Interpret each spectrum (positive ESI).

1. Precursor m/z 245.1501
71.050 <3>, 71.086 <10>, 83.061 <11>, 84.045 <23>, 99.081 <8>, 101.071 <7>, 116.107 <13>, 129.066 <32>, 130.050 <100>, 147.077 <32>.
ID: C11H20N2O4, [M+H]+, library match (level 2). SMILES CCCCCC(=O)NC(CCC(N)=O)C(=O)O. RT 2.0 min.
Annotated peaks: 71.086: C5H11+; 83.061: C4H7N2+; 84.045: C4H6NO+; 99.081: C6H11O+; 101.071: C4H9N2O+; 116.107: C6H14NO+; 129.066: C5H9N2O2+; 130.050: C5H8NO3+; 147.077: C5H11N2O3+ (C6H10O lost)

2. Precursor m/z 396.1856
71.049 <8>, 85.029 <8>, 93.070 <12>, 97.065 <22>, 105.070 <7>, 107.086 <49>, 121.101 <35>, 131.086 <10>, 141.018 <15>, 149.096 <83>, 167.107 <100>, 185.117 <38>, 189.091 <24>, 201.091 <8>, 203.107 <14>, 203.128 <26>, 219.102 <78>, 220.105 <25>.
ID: Likely formula C16H26O10 ([M+NH4]+, ion C16H30NO10+). RT 2.1 min.
Annotated peaks: 71.049: C4H7O+; 85.029: C4H5O2+; 93.070: C7H9+; 97.065: C6H9O+; 105.070: C8H9+; 107.086: C8H11+; 121.101: C9H13+; 131.086: C10H11+; 141.018: C6H5O4+; 149.096: C10H13O+; 167.107: C10H15O2+; 185.117: C10H17O3+; 189.091: C12H13O2+; 201.091: C13H13O2+; 203.107: C13H15O2+; 203.128: C10H19O4+; 219.102: C13H15O3+

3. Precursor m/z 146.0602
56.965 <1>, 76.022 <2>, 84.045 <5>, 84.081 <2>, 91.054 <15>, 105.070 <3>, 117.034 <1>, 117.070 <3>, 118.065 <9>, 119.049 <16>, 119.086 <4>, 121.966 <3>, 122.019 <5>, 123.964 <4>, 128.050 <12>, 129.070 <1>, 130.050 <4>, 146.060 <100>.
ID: The ion is C9H8NO+. RT 2.1 min.
Annotated peaks: 91.054: C7H7+ (C2HNO lost); 117.034: C8H5O+ (CH3N lost); 118.065: C8H8N+ (CO lost); 119.049: C8H7O+ (HCN lost); 128.050: C9H6N+ (H2O lost); 146.060: C9H8NO+ (precursor)

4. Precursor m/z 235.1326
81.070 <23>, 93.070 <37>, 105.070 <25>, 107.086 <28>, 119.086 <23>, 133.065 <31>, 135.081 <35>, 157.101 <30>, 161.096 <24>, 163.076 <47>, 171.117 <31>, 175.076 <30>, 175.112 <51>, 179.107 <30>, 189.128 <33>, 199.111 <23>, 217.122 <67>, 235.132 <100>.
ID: The ion is C14H19O3+. RT 2.1 min.
Annotated peaks: 81.070: C6H9+; 93.070: C7H9+; 105.070: C8H9+; 107.086: C8H11+; 119.086: C9H11+; 133.065: C9H9O+; 135.081: C9H11O+; 157.101: C12H13+ (C2H6O3 lost); 161.096: C11H13O+ (C3H6O2 lost); 163.076: C10H11O2+ (C4H8O lost); 171.117: C13H15+ (CH2O2 + H2O lost); 175.076: C11H11O2+ (C3H8O lost); 175.112: C12H15O+ (C2H4O2 lost); 179.107: C11H15O2+ (C3H4O lost); 189.128: C13H17O+ (CH2O2 lost); 217.122: C14H17O2+ (H2O lost); 235.132: C14H19O3+ (precursor)

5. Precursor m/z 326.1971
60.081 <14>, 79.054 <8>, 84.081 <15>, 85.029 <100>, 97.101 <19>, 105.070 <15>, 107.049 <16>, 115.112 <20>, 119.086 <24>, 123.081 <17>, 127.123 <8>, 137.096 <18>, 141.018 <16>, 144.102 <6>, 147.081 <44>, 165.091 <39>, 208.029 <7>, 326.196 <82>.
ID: Level 3: CAR 10:3;O | C17H27NO5 | [M+H]+. RT 2.1 min.
Annotated peaks: 60.081: C3H10N+; 79.054: C6H7+; 84.081: C5H10N+; 85.029: C4H5O2+; 97.101: C7H13+; 105.070: C8H9+; 107.049: C7H7O+; 115.112: C7H15O+; 119.086: C9H11+; 123.081: C8H11O+; 137.096: C9H13O+; 141.018: C6H5O4+; 144.102: C7H14NO2+; 147.081: C10H11O+; 165.091: C10H13O2+; 326.196: C17H28NO5+ (precursor)

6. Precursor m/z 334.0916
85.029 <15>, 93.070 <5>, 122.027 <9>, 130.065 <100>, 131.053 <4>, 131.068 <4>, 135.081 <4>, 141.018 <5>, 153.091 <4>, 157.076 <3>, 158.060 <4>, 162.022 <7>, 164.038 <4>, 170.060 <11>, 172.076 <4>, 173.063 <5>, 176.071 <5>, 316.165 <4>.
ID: The ion is C16H16NO7+. RT 2.1 min.
Chance of each structure for C16H17NO8 [M+H-H2O]+: Indolylacetylglucuronide, O=C(Cc1c[nH]c2ccccc12)OC1OC(C(=O)O)C(O)C(O)C1O 7%; O=C(O)Cc1cn(C2OC(C(=O)O)C(O)C(O)C2O)c2ccccc12 (in silico) 4%; not listed 89%
Annotated peaks: 85.029: C4H5O2+; 93.070: C7H9+; 130.065: C9H8N+; 135.081: C9H11O+; 141.018: C6H5O4+; 170.060: C11H8NO+; 176.071: C10H10NO2+

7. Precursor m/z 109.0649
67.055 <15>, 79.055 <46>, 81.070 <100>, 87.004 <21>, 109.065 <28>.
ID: The ion is C7H9O+. RT 2.1 min.
Annotated peaks: 67.055: C5H7+ (C2H2O lost); 79.055: C6H7+ (CH2O lost); 81.070: C6H9+ (CO lost); 109.065: C7H9O+ (precursor)

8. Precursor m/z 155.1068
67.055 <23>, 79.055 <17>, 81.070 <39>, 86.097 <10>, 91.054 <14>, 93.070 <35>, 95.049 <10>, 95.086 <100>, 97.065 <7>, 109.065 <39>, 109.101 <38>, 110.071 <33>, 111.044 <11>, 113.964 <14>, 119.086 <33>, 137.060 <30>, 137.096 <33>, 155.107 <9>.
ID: The ion is C9H15O2+. RT 2.1 min.
Annotated peaks: 67.055: C5H7+ (C4H8O2 lost); 79.055: C6H7+ (C3H8O2 lost); 81.070: C6H9+ (C3H6O2 lost); 91.054: C7H7+ (C2H8O2 lost); 93.070: C7H9+ (C2H6O2 lost); 95.049: C6H7O+ (C3H8O lost); 95.086: C7H11+ (C2H4O2 lost); 97.065: C6H9O+ (C3H6O lost); 109.065: C7H9O+ (C2H6O lost); 109.101: C8H13+ (CH2O2 lost); 111.044: C6H7O2+ (C3H8 lost); 119.086: C9H11+ (2 H2O lost); 137.096: C9H13O+ (H2O lost); 155.107: C9H15O2+ (precursor)

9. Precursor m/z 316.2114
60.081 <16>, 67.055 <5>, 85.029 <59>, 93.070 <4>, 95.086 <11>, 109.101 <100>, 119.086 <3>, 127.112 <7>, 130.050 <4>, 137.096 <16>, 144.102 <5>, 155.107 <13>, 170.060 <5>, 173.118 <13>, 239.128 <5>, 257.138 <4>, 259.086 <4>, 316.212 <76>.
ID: Level 3: CAR 9:1;O | C16H29NO5 | [M+H]+. Only the carbons, unsaturation and extra oxygens of the chain are known. RT 2.1 min.
Annotated peaks: 60.081: C3H10N+; 67.055: C5H7+; 85.029: C4H5O2+; 95.086: C7H11+; 109.101: C8H13+; 127.112: C8H15O+; 130.050: C5H8NO3+; 137.096: C9H13O+; 144.102: C7H14NO2+; 155.107: C9H15O2+; 173.118: C9H17O3+; 239.128: C13H19O4+ (C3H11NO lost); 257.138: C13H21O5+ (C3H9N lost); 316.212: C16H30NO5+ (precursor)

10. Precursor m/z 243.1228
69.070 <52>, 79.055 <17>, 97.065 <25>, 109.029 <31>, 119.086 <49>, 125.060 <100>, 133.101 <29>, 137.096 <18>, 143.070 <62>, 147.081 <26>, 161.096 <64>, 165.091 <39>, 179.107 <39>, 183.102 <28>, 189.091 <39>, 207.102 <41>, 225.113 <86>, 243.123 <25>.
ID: The ion is C12H19O5+. RT 2.1 min.
Annotated peaks: 69.070: C5H9+; 79.055: C6H7+; 97.065: C6H9O+; 109.029: C6H5O2+; 119.086: C9H11+; 125.060: C7H9O2+; 133.101: C10H13+; 137.096: C9H13O+; 143.070: C7H11O3+; 147.081: C10H11O+ (C2H8O4 lost); 161.096: C11H13O+ (CH6O4 lost); 165.091: C10H13O2+ (C2H6O3 lost); 179.107: C11H15O2+ (CH2O2 + H2O lost); 183.102: C10H15O3+ (C2H4O2 lost); 189.091: C12H13O2+ (3 H2O lost); 207.102: C12H15O3+ (2 H2O lost); 225.113: C12H17O4+ (H2O lost); 243.123: C12H19O5+ (precursor)

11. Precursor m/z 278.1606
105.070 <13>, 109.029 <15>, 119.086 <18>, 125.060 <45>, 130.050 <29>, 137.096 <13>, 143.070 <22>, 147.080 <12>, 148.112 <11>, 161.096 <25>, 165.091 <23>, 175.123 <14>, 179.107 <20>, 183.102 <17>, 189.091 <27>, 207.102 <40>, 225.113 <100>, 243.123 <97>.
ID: The ion is C12H24NO6+. RT 2.1 min.
Annotated peaks: 105.070: C8H9+; 109.029: C6H5O2+; 119.086: C9H11+; 125.060: C7H9O2+; 137.096: C9H13O+; 143.070: C7H11O3+; 147.080: C10H11O+; 161.096: C11H13O+; 165.091: C10H13O2+; 179.107: C11H15O2+ (CH9NO4 lost); 183.102: C10H15O3+ (C2H9NO3 lost); 189.091: C12H13O2+ (H11NO4 lost); 207.102: C12H15O3+ (H9NO3 lost); 225.113: C12H17O4+ (2 H2O + NH3 lost); 243.123: C12H19O5+ (H2O + NH3 lost)

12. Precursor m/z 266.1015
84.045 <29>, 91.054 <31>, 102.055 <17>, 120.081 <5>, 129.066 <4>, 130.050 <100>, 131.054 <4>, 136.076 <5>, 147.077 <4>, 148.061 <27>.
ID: Neutral formula C13H15NO5 ([M+H]+); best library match N-Phenylacetylglutamic acid, SMILES O=C(O)CCC(NC(=O)Cc1ccccc1)C(=O)O. RT 2.1 min.
Annotated peaks: 84.045: C4H6NO+; 91.054: C7H7+ benzyl/tropylium; 102.055: C4H8NO2+; 130.050: C5H8NO3+; 148.061: C5H10NO4+

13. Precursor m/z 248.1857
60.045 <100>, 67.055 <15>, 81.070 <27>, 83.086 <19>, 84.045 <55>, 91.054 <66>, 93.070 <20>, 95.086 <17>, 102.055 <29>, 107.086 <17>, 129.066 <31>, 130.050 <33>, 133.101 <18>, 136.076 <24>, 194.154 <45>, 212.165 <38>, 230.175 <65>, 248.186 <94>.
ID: The ion is C12H26NO4+. RT 2.1 min.
Annotated peaks: 60.045: C2H6NO+; 67.055: C5H7+; 81.070: C6H9+; 83.086: C6H11+; 84.045: C4H6NO+; 91.054: C7H7+; 93.070: C7H9+; 95.086: C7H11+; 102.055: C4H8NO2+; 107.086: C8H11+; 130.050: C5H8NO3+; 133.101: C10H13+; 136.076: C8H10NO+; 194.154: C12H20NO+ (3 H2O lost); 212.165: C12H22NO2+ (2 H2O lost); 230.175: C12H24NO3+ (H2O lost); 248.186: C12H26NO4+ (precursor)

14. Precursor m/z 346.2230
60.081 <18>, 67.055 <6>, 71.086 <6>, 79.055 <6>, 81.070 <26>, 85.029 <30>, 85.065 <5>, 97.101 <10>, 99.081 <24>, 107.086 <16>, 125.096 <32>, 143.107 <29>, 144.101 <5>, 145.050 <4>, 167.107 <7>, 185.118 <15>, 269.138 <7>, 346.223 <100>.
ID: acylcarnitine; CAR 10:1;O2; C17H31NO6; [M+H]+. RT 2.1 min.
Annotated peaks: 60.081: C3H10N+; 67.055: C5H7+; 71.086: C5H11+; 79.055: C6H7+; 81.070: C6H9+; 85.029: C4H5O2+; 85.065: C5H9O+; 97.101: C7H13+; 99.081: C6H11O+; 107.086: C8H11+; 125.096: C8H13O+; 143.107: C8H15O2+; 144.101: C7H14NO2+; 145.050: C6H9O4+; 167.107: C10H15O2+; 185.118: C10H17O3+; 269.138: C14H21O5+ (C3H11NO lost); 346.223: C17H32NO6+ (precursor)

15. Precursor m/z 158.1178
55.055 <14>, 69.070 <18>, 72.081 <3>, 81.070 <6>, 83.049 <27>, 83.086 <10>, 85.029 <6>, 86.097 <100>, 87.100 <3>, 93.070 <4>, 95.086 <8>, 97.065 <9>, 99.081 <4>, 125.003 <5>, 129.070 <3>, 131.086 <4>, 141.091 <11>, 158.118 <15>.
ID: The ion is C8H16NO2+. RT 2.1 min.
Chance of each structure for C8H15NO2 [M+H]+: 4-amino-5-methylheptane-2,3-dione, CCC(C)C(N)C(=O)C(C)=O 10%; not listed 90%
Annotated peaks: 55.055: C4H7+; 69.070: C5H9+ (C3H7NO2 lost); 81.070: C6H9+ (C2H7NO2 lost); 83.049: C5H7O+ (C3H9NO lost); 83.086: C6H11+ (C2H5NO2 lost); 85.029: C4H5O2+ (C4H11N lost); 86.097: C5H12N+ (C3H4O2 lost); 95.086: C7H11+ (CH5NO2 lost); 97.065: C6H9O+ (C2H7NO lost); 99.081: C6H11O+ (C2H5NO lost); 141.091: C8H13O2+ (NH3 lost); 158.118: C8H16NO2+ (precursor)

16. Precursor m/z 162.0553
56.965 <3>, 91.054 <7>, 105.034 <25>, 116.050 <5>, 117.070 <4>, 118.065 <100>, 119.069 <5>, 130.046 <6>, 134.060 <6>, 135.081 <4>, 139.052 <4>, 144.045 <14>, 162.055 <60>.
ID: Tentative: Indole-3-carboxylic acid (C9H7NO2, [M+H]+), O=C(O)c1c[nH]c2ccccc12, or a close isomer. RT 2.2 min.
Annotated peaks: 91.054: C7H7+ (C2HNO2 lost); 116.050: C8H6N+ (CH2O2 lost); 118.065: C8H8N+ (CO2 lost); 134.060: C8H8NO+ (CO lost); 144.045: C9H6NO+ (H2O lost); 162.055: C9H8NO2+ (precursor)

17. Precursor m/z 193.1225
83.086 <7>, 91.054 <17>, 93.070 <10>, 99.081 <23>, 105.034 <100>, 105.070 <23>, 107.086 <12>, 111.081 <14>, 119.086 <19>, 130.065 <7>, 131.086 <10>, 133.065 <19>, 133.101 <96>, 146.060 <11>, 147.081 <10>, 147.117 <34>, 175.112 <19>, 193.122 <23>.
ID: The ion is C12H17O2+. RT 2.2 min.
Annotated peaks: 83.086: C6H11+; 91.054: C7H7+; 93.070: C7H9+; 99.081: C6H11O+ (C6H6O lost); 105.034: C7H5O+ (C5H12O lost); 105.070: C8H9+ (C4H8O2 lost); 107.086: C8H11+ (C4H6O2 lost); 111.081: C7H11O+ (C5H6O lost); 119.086: C9H11+ (C3H6O2 lost); 131.086: C10H11+ (C2H6O2 lost); 133.065: C9H9O+ (C3H8O lost); 133.101: C10H13+ (C2H4O2 lost); 147.081: C10H11O+ (C2H6O lost); 147.117: C11H15+ (CH2O2 lost); 175.112: C12H15O+ (H2O lost); 193.122: C12H17O2+ (precursor)

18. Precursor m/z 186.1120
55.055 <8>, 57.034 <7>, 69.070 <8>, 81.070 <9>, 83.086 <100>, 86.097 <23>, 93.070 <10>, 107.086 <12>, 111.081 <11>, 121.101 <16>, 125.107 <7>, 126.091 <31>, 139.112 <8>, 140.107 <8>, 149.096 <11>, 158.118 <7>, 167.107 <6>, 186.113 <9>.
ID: The ion is C9H16NO3+. RT 2.2 min.
Annotated peaks: 55.055: C4H7+; 57.034: C3H5O+; 69.070: C5H9+; 81.070: C6H9+; 83.086: C6H11+; 86.097: C5H12N+; 93.070: C7H9+ (C2H7NO3 lost); 107.086: C8H11+ (CH5NO3 lost); 111.081: C7H11O+ (C2H5NO2 lost); 126.091: C7H12NO+ (C2H4O2 lost); 140.107: C8H14NO+ (CH2O2 lost); 158.118: C8H16NO2+ (CO lost); 186.113: C9H16NO3+ (precursor)

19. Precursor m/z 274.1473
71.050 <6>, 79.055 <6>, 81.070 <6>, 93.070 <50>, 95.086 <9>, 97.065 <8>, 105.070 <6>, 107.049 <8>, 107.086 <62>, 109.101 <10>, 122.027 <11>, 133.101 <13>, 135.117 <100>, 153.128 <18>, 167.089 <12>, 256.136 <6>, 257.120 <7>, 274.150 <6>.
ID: Likely formula C13H23NO3S ([M+H]+, ion C13H24NO3S+). RT 2.2 min.
Chance of each structure for C13H23NO3S [M+H]+: CC1(O)CC2C(CC1SCC(N)C(=O)O)C2(C)C 6%; CC1CCC(C(C)(C)SCC(N)C(=O)O)C(=O)C1 5%; not listed 89%
Annotated peaks: 71.050: C4H7O+; 79.055: C6H7+; 81.070: C6H9+; 93.070: C7H9+; 95.086: C7H11+; 97.065: C6H9O+; 105.070: C8H9+; 107.049: C7H7O+; 107.086: C8H11+; 109.101: C8H13+; 122.027: C3H8NO2S+; 133.101: C10H13+; 135.117: C10H15+; 153.128: C10H17O+; 167.089: C10H15S+; 256.136: C13H22NO2S+ (H2O lost); 257.120: C13H21O3S+ (NH3 lost); 274.150: C13H24NO3S+ (precursor)

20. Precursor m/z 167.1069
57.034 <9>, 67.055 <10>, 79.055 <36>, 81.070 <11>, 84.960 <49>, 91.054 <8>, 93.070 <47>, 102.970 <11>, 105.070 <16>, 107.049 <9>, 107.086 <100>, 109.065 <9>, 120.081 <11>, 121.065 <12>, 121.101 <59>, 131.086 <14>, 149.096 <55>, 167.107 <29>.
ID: Formula only (level 4): ion C10H15O2+; adduct uncertain. RT 2.2 min.
Annotated peaks: 57.034: C3H5O+; 67.055: C5H7+; 79.055: C6H7+ (C4H8O2 lost); 81.070: C6H9+ (C4H6O2 lost); 91.054: C7H7+ (C3H8O2 lost); 93.070: C7H9+ (C3H6O2 lost); 105.070: C8H9+ (C2H6O2 lost); 107.049: C7H7O+ (C3H8O lost); 107.086: C8H11+ (C2H4O2 lost); 109.065: C7H9O+ (C3H6O lost); 121.065: C8H9O+ (C2H6O lost); 121.101: C9H13+ (CH2O2 lost); 131.086: C10H11+ (2 H2O lost); 149.096: C10H13O+ (H2O lost); 167.107: C10H15O2+ (precursor)

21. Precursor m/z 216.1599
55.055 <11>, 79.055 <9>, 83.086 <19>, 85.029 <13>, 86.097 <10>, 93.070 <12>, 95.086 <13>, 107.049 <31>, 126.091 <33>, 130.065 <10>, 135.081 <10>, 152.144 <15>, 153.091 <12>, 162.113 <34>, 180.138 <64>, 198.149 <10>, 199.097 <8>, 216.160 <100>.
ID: Likely formula C11H21NO3 ([M+H]+, ion C11H22NO3+). RT 2.2 min.
Annotated peaks: 55.055: C4H7+; 79.055: C6H7+; 83.086: C6H11+; 85.029: C4H5O2+; 86.097: C5H12N+; 93.070: C7H9+; 95.086: C7H11+; 107.049: C7H7O+; 126.091: C7H12NO+ (C4H10O2 lost); 135.081: C9H11O+ (C2H11NO2 lost); 152.144: C10H18N+ (CH2O2 + H2O lost); 153.091: C9H13O2+ (C2H9NO lost); 162.113: C7H16NO3+ (C4H6 lost); 180.138: C11H18NO+ (2 H2O lost); 198.149: C11H20NO2+ (H2O lost); 216.160: C11H22NO3+ (precursor)

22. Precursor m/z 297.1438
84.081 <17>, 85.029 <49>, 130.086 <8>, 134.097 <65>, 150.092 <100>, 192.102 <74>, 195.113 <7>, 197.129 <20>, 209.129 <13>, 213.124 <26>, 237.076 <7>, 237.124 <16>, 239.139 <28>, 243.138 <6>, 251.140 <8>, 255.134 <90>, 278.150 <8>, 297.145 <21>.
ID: Likely formula C14H20N2O5 ([M+H]+, ion C14H21N2O5+). RT 2.2 min.
Annotated peaks: 84.081: C5H10N+; 85.029: C4H5O2+; 130.086: C6H12NO2+; 134.097: C9H12N+; 150.092: C9H12NO+; 192.102: C11H14NO2+; 195.113: C10H15N2O2+; 197.129: C10H17N2O2+; 209.129: C11H17N2O2+ (C3H4O3 lost); 213.124: C10H17N2O3+ (C4H4O2 lost); 237.076: C12H13O5+ (C2H8N2 lost); 237.124: C12H17N2O3+ (C2H4O2 lost); 239.139: C12H19N2O3+ (C2H2O2 lost); 251.140: C13H19N2O3+ (CH2O2 lost); 255.134: C12H19N2O4+ (C2H2O lost); 297.145: C14H21N2O5+ (precursor)

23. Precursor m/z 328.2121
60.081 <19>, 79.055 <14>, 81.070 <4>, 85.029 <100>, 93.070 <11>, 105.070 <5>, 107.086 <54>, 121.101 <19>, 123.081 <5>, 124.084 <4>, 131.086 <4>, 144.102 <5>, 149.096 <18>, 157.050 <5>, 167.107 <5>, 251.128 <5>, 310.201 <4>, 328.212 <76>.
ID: Level 3: CAR 10:2;O | C17H29NO5 | [M+H]+. Only the carbons, unsaturation and extra oxygens of the chain are known. RT 2.2 min.
Annotated peaks: 60.081: C3H10N+; 79.055: C6H7+; 81.070: C6H9+; 85.029: C4H5O2+; 93.070: C7H9+; 105.070: C8H9+; 107.086: C8H11+; 121.101: C9H13+; 123.081: C8H11O+; 131.086: C10H11+; 144.102: C7H14NO2+; 149.096: C10H13O+; 157.050: C7H9O4+; 167.107: C10H15O2+; 251.128: C14H19O4+ (C3H11NO lost); 328.212: C17H30NO5+ (precursor)

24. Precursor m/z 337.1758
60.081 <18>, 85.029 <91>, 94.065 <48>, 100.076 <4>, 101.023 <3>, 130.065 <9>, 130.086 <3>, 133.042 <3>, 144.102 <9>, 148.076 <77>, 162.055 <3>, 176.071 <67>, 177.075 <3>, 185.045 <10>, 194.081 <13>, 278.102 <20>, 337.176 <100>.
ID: Likely formula C17H24N2O5 ([M+H]+, ion C17H25N2O5+). RT 2.2 min.
Chance of each structure for C17H24N2O5 [M+H]+: C[N+](C)(C)CC(CC(=O)[O-])OC(=O)CCC(=O)Nc1ccccc1 (in silico) 22%; not listed 78%
Annotated peaks: 60.081: C3H10N+; 85.029: C4H5O2+; 94.065: C6H8N+; 100.076: C5H10NO+; 130.065: C9H8N+; 144.102: C7H14NO2+; 148.076: C9H10NO+; 176.071: C10H10NO2+; 185.045: C8H9O5+; 194.081: C10H12NO3+; 278.102: C14H16NO5+ (C3H9N lost); 337.176: C17H25N2O5+ (precursor)

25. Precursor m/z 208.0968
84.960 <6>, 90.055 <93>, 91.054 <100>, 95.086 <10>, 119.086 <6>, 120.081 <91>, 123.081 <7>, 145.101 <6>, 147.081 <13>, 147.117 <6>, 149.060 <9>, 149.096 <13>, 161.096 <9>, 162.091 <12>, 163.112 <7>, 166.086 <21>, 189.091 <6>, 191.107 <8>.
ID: Likely formula C11H13NO3 ([M+H]+, ion C11H14NO3+). RT 2.2 min.
Chance of each structure for C11H13NO3 [M+H]+: phenylacetylalanine, CC(NC(=O)Cc1ccccc1)C(=O)O 20%; not listed 80%
Annotated peaks: 90.055: C3H8NO2+; 91.054: C7H7+; 95.086: C7H11+; 119.086: C9H11+ (C2H3NO3 lost); 120.081: C8H10N+ (C3H4O3 lost); 123.081: C8H11O+ (C3H3NO2 lost); 147.081: C10H11O+ (CH3NO2 lost); 149.060: C9H9O2+ (C2H5NO lost); 149.096: C10H13O+ (CHNO2 lost); 162.091: C10H12NO+ (CH2O2 lost); 166.086: C9H12NO2+ (C2H2O lost)

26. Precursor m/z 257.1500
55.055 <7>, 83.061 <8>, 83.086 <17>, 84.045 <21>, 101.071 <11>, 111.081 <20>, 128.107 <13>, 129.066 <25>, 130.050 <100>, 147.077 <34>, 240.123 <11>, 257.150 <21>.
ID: Likely formula C12H20N2O4 ([M+H]+, ion C12H21N2O4+). Likely class: Carboxylic acids and derivatives. RT 2.2 min.
Chance of each structure for C12H20N2O4 [M+H]+: N(2)-[(2E)-3-methylhex-2-enoyl]-glutamine, CCCC(C)=CC(=O)NC(CCC(N)=O)C(=O)O 17%; 5-amino-2-(hept-2-enoylamino)-5-oxopentanoic acid, CCCCC=CC(=O)NC(CCC(N)=O)C(=O)O (in silico) 6%; not listed 77%
Annotated peaks: 55.055: C4H7+; 83.061: C4H7N2+; 83.086: C6H11+; 84.045: C4H6NO+; 101.071: C4H9N2O+; 111.081: C7H11O+; 128.107: C7H14NO+; 129.066: C5H9N2O2+; 130.050: C5H8NO3+; 147.077: C5H11N2O3+; 240.123: C12H18NO4+ (NH3 lost); 257.150: C12H21N2O4+ (precursor)

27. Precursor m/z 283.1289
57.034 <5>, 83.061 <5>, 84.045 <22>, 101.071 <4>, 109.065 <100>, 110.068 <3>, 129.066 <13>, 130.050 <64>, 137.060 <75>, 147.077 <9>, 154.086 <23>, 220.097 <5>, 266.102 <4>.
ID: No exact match. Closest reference: a known compound, CC=CC=CC(=O)NC(CCC(N)=O)C(=O)O ([M+H]+ 241.1183), shifted by +42.0106 (+C2H2O). Ion C13H19N2O5+, neutral C13H18N2O5. The scaffold is a hypothesis. RT 2.3 min.
Annotated peaks: 57.034: C3H5O+; 83.061: C4H7N2+; 84.045: C4H6NO+; 101.071: C4H9N2O+; 109.065: C7H9O+; 129.066: C5H9N2O2+; 130.050: C5H8NO3+; 137.060: C8H9O2+; 147.077: C5H11N2O3+; 154.086: C8H12NO2+; 266.102: C13H16NO5+ (NH3 lost)

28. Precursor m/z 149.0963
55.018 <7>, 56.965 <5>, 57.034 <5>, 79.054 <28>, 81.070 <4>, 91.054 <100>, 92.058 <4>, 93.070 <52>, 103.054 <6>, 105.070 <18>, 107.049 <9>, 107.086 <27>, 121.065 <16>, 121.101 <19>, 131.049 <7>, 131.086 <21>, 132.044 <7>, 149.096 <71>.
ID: The ion is C10H13O+. RT 2.3 min.
Annotated peaks: 55.018: C3H3O+ (C7H10 lost); 57.034: C3H5O+ (C7H8 lost); 79.054: C6H7+ (C4H6O lost); 81.070: C6H9+ (C4H4O lost); 91.054: C7H7+ (C3H6O lost); 93.070: C7H9+ (C3H4O lost); 103.054: C8H7+ (C2H6O lost); 105.070: C8H9+ (C2H4O lost); 107.049: C7H7O+ (C3H6 lost); 107.086: C8H11+ (C2H2O lost); 121.065: C8H9O+ (C2H4 lost); 121.101: C9H13+ (CO lost); 131.086: C10H11+ (H2O lost); 149.096: C10H13O+ (precursor)

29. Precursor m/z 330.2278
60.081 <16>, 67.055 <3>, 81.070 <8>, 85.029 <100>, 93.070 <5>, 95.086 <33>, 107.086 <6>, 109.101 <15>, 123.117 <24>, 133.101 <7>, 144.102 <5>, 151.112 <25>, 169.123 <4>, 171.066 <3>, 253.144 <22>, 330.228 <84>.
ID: acylcarnitine; CAR 10:1;O; C17H31NO5; [M+H]+. RT 2.3 min.
Annotated peaks: 60.081: C3H10N+; 81.070: C6H9+; 85.029: C4H5O2+; 93.070: C7H9+; 95.086: C7H11+; 107.086: C8H11+; 109.101: C8H13+; 123.117: C9H15+; 133.101: C10H13+; 144.102: C7H14NO2+; 151.112: C10H15O+; 169.123: C10H17O2+; 253.144: C14H21O4+ (C3H11NO lost); 330.228: C17H32NO5+ (precursor)

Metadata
Organism: Homo sapiens
Mass spectrometer: Q Exactive
Study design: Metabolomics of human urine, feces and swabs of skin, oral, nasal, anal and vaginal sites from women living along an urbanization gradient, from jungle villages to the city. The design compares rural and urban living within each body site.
Extract: methanol
Method: C18 positive ESI, Q Exactive
Clinical group: healthy
Material: urine
Study: Amerindians UrbanizationGradient
